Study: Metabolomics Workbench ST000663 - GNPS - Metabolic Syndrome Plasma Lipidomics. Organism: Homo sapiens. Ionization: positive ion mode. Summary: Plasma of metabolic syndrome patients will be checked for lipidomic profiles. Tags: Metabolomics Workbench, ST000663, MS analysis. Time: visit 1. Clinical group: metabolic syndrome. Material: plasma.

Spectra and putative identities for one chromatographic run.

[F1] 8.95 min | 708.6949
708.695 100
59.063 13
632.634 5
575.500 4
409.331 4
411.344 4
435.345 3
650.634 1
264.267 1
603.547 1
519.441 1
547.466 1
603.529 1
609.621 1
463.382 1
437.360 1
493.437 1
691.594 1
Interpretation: Not annotated.

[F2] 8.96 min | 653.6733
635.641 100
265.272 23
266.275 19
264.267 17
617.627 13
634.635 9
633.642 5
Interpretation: No confident match or formula.

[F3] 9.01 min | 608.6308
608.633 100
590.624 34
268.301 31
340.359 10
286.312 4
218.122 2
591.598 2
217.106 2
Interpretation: Ion C40H82NO2+, likely [M+H]+ of C40H81NO2; structure open.
Structure candidates for C40H81NO2 [M+H]+, most likely first: N-[(2S,3R)-3-hydroxyoctadecan-2-yl]docosanamide, CCCCCCCCCCCCCCCCCCCCCC(=O)NC(C)C(O)CCCCCCCCCCCCCCC 30%; CCCCCCCCCCCCCCCCCCCCCC(=O)NC(CO)CCCCCCCCCCCCCCCC (in silico) 5%; none of these 65%
Annotated peaks: m/z 268.301 C18H38N+; m/z 286.312 C18H40NO+; m/z 340.359 C22H46NO+; m/z 590.624 C40H80NO+ (loss of H2O); m/z 608.633 C40H82NO2+ precursor

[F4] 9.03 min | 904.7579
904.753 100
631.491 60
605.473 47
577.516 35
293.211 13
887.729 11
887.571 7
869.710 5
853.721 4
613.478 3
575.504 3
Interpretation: Tentative: TG 52:4;O2 (C55H98O8, [M+NH4]+).
Annotated peaks: m/z 293.211 C18H29O3+; m/z 631.491 C39H67O6+; m/z 904.753 C55H102NO8+ precursor

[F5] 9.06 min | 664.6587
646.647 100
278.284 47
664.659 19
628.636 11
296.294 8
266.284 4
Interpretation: Composition C43H86NO3+; not identified further. Class: Sphingolipids.
Annotated peaks: m/z 266.284 C18H36N+; m/z 278.284 C19H36N+; m/z 296.294 C19H38NO+; m/z 628.636 C43H82NO+ (loss of 2 H2O); m/z 646.647 C43H84NO2+ (loss of H2O); m/z 664.659 C43H86NO3+ precursor

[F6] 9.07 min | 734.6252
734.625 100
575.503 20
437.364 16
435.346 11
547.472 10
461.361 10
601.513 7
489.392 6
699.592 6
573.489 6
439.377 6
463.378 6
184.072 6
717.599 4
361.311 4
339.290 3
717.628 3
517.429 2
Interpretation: Level 3: TG 42:3 | C45H80O6 | [M+NH4]+.
Annotated peaks: m/z 339.290 C21H39O3+; m/z 361.311 C24H41O2+; m/z 435.346 C27H47O4+; m/z 437.364 C27H49O4+; m/z 439.377 C27H51O4+; m/z 461.361 C29H49O4+; m/z 463.378 C29H51O4+; m/z 489.392 C31H53O4+; m/z 517.429 C33H57O4+; m/z 547.472 C35H63O4+ (loss of C10H21NO2); m/z 573.489 C37H65O4+ (loss of C8H19NO2); m/z 575.503 C37H67O4+ (loss of C8H17NO2); m/z 699.592 C45H79O5+ (loss of H2O + NH3); m/z 717.628 C45H83NO5+•; m/z 734.625 C45H84NO6+ precursor

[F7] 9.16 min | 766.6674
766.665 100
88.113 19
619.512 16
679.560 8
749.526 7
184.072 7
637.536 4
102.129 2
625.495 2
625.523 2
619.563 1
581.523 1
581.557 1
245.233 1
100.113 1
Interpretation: No confident match or formula.

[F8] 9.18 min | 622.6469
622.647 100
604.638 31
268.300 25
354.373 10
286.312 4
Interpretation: Ion C41H84NO2+, likely [M+H]+ of C41H83NO2; structure open.
Structure candidates for C41H83NO2 [M+H]+, most likely first: CCCCCCCCCCCCCCCCCCCCCCC(=O)NC(C)C(O)CCCCCCCCCCCCCCC (in silico) 19%; none of these 81%
Annotated peaks: m/z 268.300 C18H38N+; m/z 286.312 C18H40NO+; m/z 354.373 C23H48NO+; m/z 604.638 C41H82NO+ (loss of H2O); m/z 622.647 C41H84NO2+ precursor

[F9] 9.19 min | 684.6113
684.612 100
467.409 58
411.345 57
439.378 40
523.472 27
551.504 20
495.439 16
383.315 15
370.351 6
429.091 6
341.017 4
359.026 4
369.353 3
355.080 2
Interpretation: [M+NH4]+ of TG 38:0, C41H78O6 (rule-based lipid annotation).
Annotated peaks: m/z 369.353 C27H45+; m/z 383.315 C23H43O4+; m/z 411.345 C25H47O4+; m/z 439.378 C27H51O4+; m/z 467.409 C29H55O4+; m/z 495.439 C31H59O4+ (loss of C10H23NO2); m/z 523.472 C33H63O4+ (loss of C8H19NO2); m/z 551.504 C35H67O4+ (loss of C6H15NO2); m/z 684.612 C41H82NO6+ precursor

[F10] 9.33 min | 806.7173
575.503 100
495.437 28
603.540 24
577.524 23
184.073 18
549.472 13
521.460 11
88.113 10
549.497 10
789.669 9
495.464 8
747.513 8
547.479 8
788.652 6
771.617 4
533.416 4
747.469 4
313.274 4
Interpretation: Composition C50H96NO6+; not identified further.
Annotated peaks: m/z 184.073 C9H12O4+•; m/z 313.274 C19H37O3+; m/z 521.460 C33H61O4+; m/z 575.503 C37H67O4+; m/z 603.540 C39H71O4+

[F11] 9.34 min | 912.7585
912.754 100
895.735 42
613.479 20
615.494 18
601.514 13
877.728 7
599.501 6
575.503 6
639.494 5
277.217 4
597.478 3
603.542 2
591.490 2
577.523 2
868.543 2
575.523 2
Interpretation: C57H98O7, [M+NH4]+: TG 54:6;O or an isomer (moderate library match).
Annotated peaks: m/z 277.217 C18H29O2+; m/z 895.735 C57H99O7+ (loss of NH3)

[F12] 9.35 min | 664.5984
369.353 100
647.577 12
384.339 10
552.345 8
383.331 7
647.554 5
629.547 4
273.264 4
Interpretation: Level 3: CE 18:3 | C45H74O2 | [M+NH4]+.
Annotated peaks: m/z 369.353 C27H45+; m/z 383.331 C27H43O+; m/z 384.339 C27H44O+•; m/z 647.577 C45H75O2+ (loss of NH3)

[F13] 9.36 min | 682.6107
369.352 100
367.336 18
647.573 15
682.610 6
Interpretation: [M+NH4]+ of CE 18:2;O, C45H76O3.
Annotated peaks: m/z 367.336 C27H43+; m/z 369.352 C27H45+; m/z 682.610 C45H80NO3+ precursor

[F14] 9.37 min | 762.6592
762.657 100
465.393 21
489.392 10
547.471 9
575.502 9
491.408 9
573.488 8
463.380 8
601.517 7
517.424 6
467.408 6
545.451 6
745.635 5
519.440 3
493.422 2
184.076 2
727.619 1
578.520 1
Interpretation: Lipid: TG 44:3 (C47H84O6, [M+NH4]+). Only the total of carbons and double bonds is known.
Annotated peaks: m/z 463.380 C29H51O4+; m/z 465.393 C29H53O4+; m/z 467.408 C29H55O4+; m/z 489.392 C31H53O4+; m/z 491.408 C31H55O4+; m/z 517.424 C33H57O4+; m/z 519.440 C33H59O4+; m/z 547.471 C35H63O4+; m/z 573.488 C37H65O4+ (loss of C10H23NO2); m/z 575.502 C37H67O4+ (loss of C10H21NO2); m/z 601.517 C39H69O4+ (loss of C8H19NO2); m/z 745.635 C47H85O6+ (loss of NH3); m/z 762.657 C47H88NO6+ precursor

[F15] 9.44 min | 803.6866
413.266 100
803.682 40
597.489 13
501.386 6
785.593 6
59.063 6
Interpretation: Composition C49H91N2O6+; not identified further. Another ion of the same compound would help confirm this.
Annotated peaks: m/z 413.266 C21H37N2O6+; m/z 597.489 C34H65N2O6+; m/z 803.682 C49H91N2O6+ precursor

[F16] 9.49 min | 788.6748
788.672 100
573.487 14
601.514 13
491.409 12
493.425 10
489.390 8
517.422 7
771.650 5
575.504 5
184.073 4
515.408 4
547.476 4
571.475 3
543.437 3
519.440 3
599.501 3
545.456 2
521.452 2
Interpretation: [M+NH4]+ of TG 46:4, C49H86O6 (rule-based lipid annotation).
Annotated peaks: m/z 491.409 C31H55O4+; m/z 493.425 C31H57O4+; m/z 515.408 C33H55O4+; m/z 519.440 C33H59O4+; m/z 545.456 C35H61O4+; m/z 547.476 C35H63O4+; m/z 571.475 C37H63O4+; m/z 573.487 C37H65O4+; m/z 575.504 C37H67O4+; m/z 599.501 C39H67O4+ (loss of C10H23NO2); m/z 771.650 C49H87O6+ (loss of NH3); m/z 788.672 C49H90NO6+ precursor

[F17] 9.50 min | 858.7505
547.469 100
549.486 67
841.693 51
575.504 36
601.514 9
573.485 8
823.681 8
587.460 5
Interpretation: Lipid: TG 51:4 (C54H96O6, [M+NH4]+).
Annotated peaks: m/z 549.486 C35H65O4+; m/z 575.504 C37H67O4+

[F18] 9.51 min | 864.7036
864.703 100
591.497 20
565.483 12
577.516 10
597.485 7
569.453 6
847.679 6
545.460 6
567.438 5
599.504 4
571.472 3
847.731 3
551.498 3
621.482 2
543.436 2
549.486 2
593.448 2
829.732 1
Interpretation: Lipid: TG 52:8 (C55H90O6, [M+NH4]+). Sum composition; the individual chains are not resolved.
Annotated peaks: m/z 545.460 C35H61O4+; m/z 549.486 C35H65O4+; m/z 565.483 C35H65O5+; m/z 571.472 C37H63O4+; m/z 591.497 C37H67O5+; m/z 597.485 C39H65O4+; m/z 599.504 C39H67O4+; m/z 847.679 C55H91O6+ (loss of NH3); m/z 864.703 C55H94NO6+ precursor

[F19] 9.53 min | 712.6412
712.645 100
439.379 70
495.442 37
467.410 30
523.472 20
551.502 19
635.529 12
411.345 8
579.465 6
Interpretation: triacylglycerol; TG 40:0; C43H82O6; [M+NH4]+.
Annotated peaks: m/z 439.379 C27H51O4+; m/z 467.410 C29H55O4+; m/z 495.442 C31H59O4+; m/z 523.472 C33H63O4+ (loss of C10H23NO2); m/z 551.502 C35H67O4+ (loss of C8H19NO2); m/z 712.645 C43H86NO6+ precursor

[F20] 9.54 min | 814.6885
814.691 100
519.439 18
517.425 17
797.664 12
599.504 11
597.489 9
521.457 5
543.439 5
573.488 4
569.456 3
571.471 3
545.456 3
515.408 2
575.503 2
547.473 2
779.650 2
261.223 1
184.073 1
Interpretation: Lipid: TG 48:5 (C51H88O6, [M+NH4]+).
Annotated peaks: m/z 261.223 C18H29O+; m/z 515.408 C33H55O4+; m/z 517.425 C33H57O4+; m/z 519.439 C33H59O4+; m/z 521.457 C33H61O4+; m/z 543.439 C35H59O4+; m/z 545.456 C35H61O4+; m/z 547.473 C35H63O4+; m/z 569.456 C37H61O4+; m/z 571.471 C37H63O4+; m/z 573.488 C37H65O4+; m/z 575.503 C37H67O4+; m/z 597.489 C39H65O4+; m/z 599.504 C39H67O4+; m/z 797.664 C51H89O6+ (loss of NH3); m/z 814.691 C51H92NO6+ precursor

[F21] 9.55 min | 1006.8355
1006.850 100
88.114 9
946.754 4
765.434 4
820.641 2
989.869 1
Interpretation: Not annotated.

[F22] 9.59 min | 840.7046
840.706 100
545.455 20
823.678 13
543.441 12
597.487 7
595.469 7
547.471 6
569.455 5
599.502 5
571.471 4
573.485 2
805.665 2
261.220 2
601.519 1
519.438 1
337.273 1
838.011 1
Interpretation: Level 3: TG 50:6 | C53H90O6 | [M+NH4]+.
Annotated peaks: m/z 261.220 C18H29O+; m/z 337.273 C21H37O3+; m/z 543.441 C35H59O4+; m/z 545.455 C35H61O4+; m/z 547.471 C35H63O4+; m/z 569.455 C37H61O4+; m/z 571.471 C37H63O4+; m/z 597.487 C39H65O4+; m/z 599.502 C39H67O4+; m/z 601.519 C39H69O4+; m/z 823.678 C53H91O6+ (loss of NH3); m/z 840.706 C53H94NO6+ precursor

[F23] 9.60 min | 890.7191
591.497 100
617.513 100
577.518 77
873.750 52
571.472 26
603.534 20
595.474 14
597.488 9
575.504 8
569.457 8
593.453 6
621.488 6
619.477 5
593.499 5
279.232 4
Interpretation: Ion formula probably C57H96NO6+.
Annotated peaks: m/z 279.232 C18H31O2+; m/z 569.457 C37H61O4+; m/z 571.472 C37H63O4+; m/z 575.504 C37H67O4+; m/z 577.518 C37H69O4+; m/z 591.497 C37H67O5+; m/z 595.474 C39H63O4+; m/z 597.488 C39H65O4+; m/z 603.534 C39H71O4+; m/z 617.513 C39H69O5+; m/z 619.477 C41H63O4+; m/z 621.488 C41H65O4+

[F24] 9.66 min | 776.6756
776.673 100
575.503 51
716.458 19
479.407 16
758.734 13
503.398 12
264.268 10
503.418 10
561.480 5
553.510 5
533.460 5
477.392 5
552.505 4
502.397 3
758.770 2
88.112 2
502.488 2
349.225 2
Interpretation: Composition C48H90NO6+; not identified further.
Annotated peaks: m/z 264.268 C18H34N+; m/z 477.392 C30H53O4+; m/z 502.488 C30H64NO4+; m/z 503.398 C31H53NO4+•; m/z 533.460 C34H61O4+; m/z 575.503 C37H67O4+; m/z 776.673 C48H90NO6+ precursor

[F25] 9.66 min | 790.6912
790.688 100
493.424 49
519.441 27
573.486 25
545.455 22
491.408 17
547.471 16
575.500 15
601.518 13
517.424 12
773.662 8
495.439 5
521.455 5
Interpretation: [M+NH4]+ of TG 46:3, C49H88O6 (rule-based lipid annotation).
Annotated peaks: m/z 491.408 C31H55O4+; m/z 493.424 C31H57O4+; m/z 495.439 C31H59O4+; m/z 517.424 C33H57O4+; m/z 519.441 C33H59O4+; m/z 521.455 C33H61O4+; m/z 545.455 C35H61O4+; m/z 547.471 C35H63O4+; m/z 573.486 C37H65O4+; m/z 601.518 C39H69O4+ (loss of C10H23NO2); m/z 790.688 C49H92NO6+ precursor

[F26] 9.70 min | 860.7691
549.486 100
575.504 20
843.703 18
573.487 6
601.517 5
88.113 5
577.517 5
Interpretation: Ion C54H102NO6+, likely [M+NH4]+ of C54H98O6; structure open. Class: Glycerolipids.
Annotated peaks: m/z 549.486 C35H65O4+; m/z 573.487 C37H65O4+; m/z 575.504 C37H67O4+; m/z 577.517 C37H69O4+; m/z 601.517 C39H69O4+

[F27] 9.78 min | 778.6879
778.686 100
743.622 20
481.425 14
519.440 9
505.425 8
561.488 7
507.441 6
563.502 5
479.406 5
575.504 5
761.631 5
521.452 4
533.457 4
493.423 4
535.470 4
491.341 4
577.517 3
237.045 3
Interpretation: triacylglycerol; TG 45:2; C48H88O6; [M+NH4]+.
Annotated peaks: m/z 481.425 C30H57O4+; m/z 505.425 C32H57O4+; m/z 507.441 C32H59O4+; m/z 519.440 C33H59O4+; m/z 533.457 C34H61O4+; m/z 535.470 C34H63O4+; m/z 561.488 C36H65O4+; m/z 563.502 C36H67O4+; m/z 575.504 C37H67O4+; m/z 577.517 C37H69O4+; m/z 778.686 C48H92NO6+ precursor

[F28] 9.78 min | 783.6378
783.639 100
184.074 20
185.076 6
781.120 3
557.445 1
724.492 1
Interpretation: Lipid: SM 40:3;O2 (C45H87N2O6P, [M+H]+).
Annotated peaks: m/z 184.074 C5H15NO4P+; m/z 557.445 C31H62N2O4P+; m/z 783.639 C45H88N2O6P+ precursor

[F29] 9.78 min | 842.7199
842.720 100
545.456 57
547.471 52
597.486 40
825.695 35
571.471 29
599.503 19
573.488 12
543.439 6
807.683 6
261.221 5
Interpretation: triacylglycerol; TG 50:5; C53H92O6; [M+NH4]+. Sum composition; the individual chains are not resolved.
Annotated peaks: m/z 261.221 C18H29O+; m/z 543.439 C35H59O4+; m/z 545.456 C35H61O4+; m/z 547.471 C35H63O4+; m/z 571.471 C37H63O4+; m/z 573.488 C37H65O4+; m/z 597.486 C39H65O4+; m/z 599.503 C39H67O4+; m/z 825.695 C53H93O6+ (loss of NH3); m/z 842.720 C53H96NO6+ precursor
